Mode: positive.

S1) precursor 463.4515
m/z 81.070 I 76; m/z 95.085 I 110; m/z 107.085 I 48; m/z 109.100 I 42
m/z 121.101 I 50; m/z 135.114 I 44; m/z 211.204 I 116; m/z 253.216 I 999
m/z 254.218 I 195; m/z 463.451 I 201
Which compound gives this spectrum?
Ion formula C31H59O2+; adduct and structure open. This ion alone may not settle the call. Confidence 0.95. RT 11.6 min.
Peaks:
- 81.070 C6H9+
- 95.085 C7H11+
- 107.085 C8H11+
- 109.100 C8H13+
- 121.101 C9H13+
- 211.204 C14H27O+
- 253.216 C16H29O2+
- 463.451 C31H59O2+ (precursor)

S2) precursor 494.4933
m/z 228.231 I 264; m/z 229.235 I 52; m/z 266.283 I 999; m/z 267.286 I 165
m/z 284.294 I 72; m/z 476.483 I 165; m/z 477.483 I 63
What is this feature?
Ion formula C32H64NO2+; adduct and structure open. Confidence 1.00. RT 11.1 min.
Peaks:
- 228.231 C14H30NO+
- 266.283 C18H36N+
- 284.294 C18H38NO+
Ranked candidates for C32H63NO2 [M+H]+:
- CCCCCCCCCCCCCC=CC(O)C(C)NC(=O)CCCCCCCCCCCCC (in silico) (13%)
- N-[(E,2R)-1-hydroxyoctadec-4-en-2-yl]tetradecanamide, CCCCCCCCCCCCCC=CCC(CO)NC(=O)CCCCCCCCCCCCC (6%)
- N-(3-hydroxyoctadec-4-enyl)tetradecanamide, CCCCCCCCCCCCCC=CC(O)CCNC(=O)CCCCCCCCCCCCC (3%)
- none of these (78%)

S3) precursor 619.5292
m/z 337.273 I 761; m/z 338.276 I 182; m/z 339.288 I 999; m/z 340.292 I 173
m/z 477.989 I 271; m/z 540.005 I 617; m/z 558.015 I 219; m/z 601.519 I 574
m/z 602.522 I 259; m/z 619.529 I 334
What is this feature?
Likely formula C39H70O5 ([M+H]+, ion C39H71O5+). Class: Glycerolipids. Confidence 1.00. RT 11.2 min.
Peaks:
- 337.273 C21H37O3+
- 339.288 C21H39O3+
- 601.519 C39H69O4+
- 619.529 C39H71O5+ (precursor)

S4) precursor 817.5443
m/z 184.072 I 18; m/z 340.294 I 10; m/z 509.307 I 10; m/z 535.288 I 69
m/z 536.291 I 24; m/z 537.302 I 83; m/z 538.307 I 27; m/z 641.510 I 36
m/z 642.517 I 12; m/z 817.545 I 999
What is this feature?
Not annotated. RT 11.0 min.

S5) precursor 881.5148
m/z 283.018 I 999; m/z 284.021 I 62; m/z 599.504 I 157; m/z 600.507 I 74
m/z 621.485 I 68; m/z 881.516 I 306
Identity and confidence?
Likely formula C45H79O13P ([M+Na]+, ion C45H79NaO13P+). Class: Glycerophospholipids. Confidence 0.98. RT 13.1 min.
Peaks:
- 599.504 C39H67O4+
- 881.516 C45H79NaO13P+ (precursor)

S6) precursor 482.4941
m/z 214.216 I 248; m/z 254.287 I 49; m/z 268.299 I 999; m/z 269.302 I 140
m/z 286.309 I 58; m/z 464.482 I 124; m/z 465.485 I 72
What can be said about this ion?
Formula C31H63NO2 ([M+H]+), rings plus double bonds: 1. No structure assigned. RT 11.2 min.
Peaks:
- 214.216 C13H28NO+
- 268.299 C18H38N+
- 286.309 C18H40NO+
- 464.482 C31H62NO+

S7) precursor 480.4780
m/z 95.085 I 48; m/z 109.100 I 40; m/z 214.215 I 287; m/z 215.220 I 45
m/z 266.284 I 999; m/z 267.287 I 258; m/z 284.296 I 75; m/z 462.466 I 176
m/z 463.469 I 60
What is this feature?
Ion formula C31H62NO2+; adduct and structure open. Class: Sphingolipids. Confidence 0.98. RT 10.8 min.
Peaks:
- 95.085 C7H11+
- 109.100 C8H13+
- 214.215 C13H28NO+
- 266.284 C18H36N+
- 462.466 C31H60NO+

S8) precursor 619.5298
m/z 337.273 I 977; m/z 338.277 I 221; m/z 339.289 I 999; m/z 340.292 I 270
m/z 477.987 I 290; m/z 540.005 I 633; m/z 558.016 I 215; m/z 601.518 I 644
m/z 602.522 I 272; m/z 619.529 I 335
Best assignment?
Likely formula C39H70O5 ([M+H]+, ion C39H71O5+). Class: Glycerolipids. Confidence 1.00. RT 10.6 min.
Peaks:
- 337.273 C21H37O3+
- 339.289 C21H39O3+
- 601.518 C39H69O4+
- 619.529 C39H71O5+ (precursor)

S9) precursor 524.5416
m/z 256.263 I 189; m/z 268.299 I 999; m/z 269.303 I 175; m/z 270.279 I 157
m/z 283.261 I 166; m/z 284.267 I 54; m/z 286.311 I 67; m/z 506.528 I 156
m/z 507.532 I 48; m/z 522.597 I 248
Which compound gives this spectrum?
Likely formula C34H69NO2 ([M+H]+, ion C34H70NO2+). Confidence 0.97. RT 12.3 min.
Peaks:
- 256.263 C16H34NO+
- 268.299 C18H38N+
- 270.279 C17H36NO+
- 283.261 C18H35O2+
- 506.528 C34H68NO+
Ranked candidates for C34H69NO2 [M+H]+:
- N-[(2S,3R)-3-hydroxyoctadecan-2-yl]hexadecanamide, CCCCCCCCCCCCCCCC(=O)NC(C)C(O)CCCCCCCCCCCCCCC (30%)
- none of these (70%)

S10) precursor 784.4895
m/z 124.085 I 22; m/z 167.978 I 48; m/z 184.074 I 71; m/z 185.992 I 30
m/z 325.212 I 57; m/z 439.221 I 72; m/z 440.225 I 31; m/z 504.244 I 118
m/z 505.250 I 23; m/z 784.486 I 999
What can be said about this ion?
The ion is best explained as C45H71NO8P+. RT 12.3 min.
Peaks:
- 184.074 C12H10NO+
- 439.221 C23H36O6P+
- 504.244 C27H39NO6P+
- 784.486 C45H71NO8P+ (precursor)

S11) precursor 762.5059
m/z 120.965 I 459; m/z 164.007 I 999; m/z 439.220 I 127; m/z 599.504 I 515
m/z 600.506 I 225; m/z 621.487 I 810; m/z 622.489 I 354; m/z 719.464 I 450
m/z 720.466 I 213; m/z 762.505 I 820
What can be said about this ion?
Likely formula C41H74NO8P ([M+Na]+, ion C41H74NNaO8P+). Class: Glycerophospholipids. Confidence 0.95. RT 11.7 min.
Peaks:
- 164.007 C2H8NNaO4P+
- 762.505 C41H74NNaO8P+ (precursor)

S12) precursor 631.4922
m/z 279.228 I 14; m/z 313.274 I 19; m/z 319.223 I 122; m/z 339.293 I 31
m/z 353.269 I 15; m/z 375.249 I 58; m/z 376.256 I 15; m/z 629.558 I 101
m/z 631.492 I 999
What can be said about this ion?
Likely formula C37H68O6 ([M+Na]+, ion C37H68NaO6+). Class: Glycerolipids. Confidence 0.95. RT 11.1 min.
Peaks:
- 375.249 C21H36NaO4+
- 631.492 C37H68NaO6+ (precursor)

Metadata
Source given for the study: food metagenome
MS platform: maXis
Extract: ethanol
Material: food and beverage
Method: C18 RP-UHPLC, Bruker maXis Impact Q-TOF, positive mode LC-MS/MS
Dataset: Global Foodomics dataset 3500
Tags: food
Accession: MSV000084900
